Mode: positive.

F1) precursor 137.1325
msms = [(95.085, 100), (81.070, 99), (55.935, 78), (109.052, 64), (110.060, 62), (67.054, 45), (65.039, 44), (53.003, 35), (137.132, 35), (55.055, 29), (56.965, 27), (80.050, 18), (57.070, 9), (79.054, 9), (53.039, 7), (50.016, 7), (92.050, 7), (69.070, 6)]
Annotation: The ion is C10H17+. (p = 1.00). Eluted at 381 s.

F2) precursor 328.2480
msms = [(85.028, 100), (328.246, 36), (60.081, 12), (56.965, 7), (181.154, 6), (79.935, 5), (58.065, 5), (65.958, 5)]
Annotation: The ion is C18H34NO4+. (p = 0.91). Eluted at 594 s.

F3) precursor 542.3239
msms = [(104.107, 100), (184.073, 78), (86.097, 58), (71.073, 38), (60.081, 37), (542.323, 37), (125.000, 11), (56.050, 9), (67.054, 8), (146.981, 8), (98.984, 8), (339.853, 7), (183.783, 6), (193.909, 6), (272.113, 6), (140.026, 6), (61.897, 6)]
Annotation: The ion is C26H50NNaO7P+. Another ion of the same compound would help confirm this. (p = 0.90). Eluted at 716 s.

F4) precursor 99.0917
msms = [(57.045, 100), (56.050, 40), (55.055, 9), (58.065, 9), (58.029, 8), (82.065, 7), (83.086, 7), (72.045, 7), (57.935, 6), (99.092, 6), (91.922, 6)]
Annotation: Likely formula C5H10N2 ([M+H]+, ion C5H11N2+). (p = 0.81). Eluted at 920 s.

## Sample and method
Organism: Homo sapiens
Instrument: Q Exactive
This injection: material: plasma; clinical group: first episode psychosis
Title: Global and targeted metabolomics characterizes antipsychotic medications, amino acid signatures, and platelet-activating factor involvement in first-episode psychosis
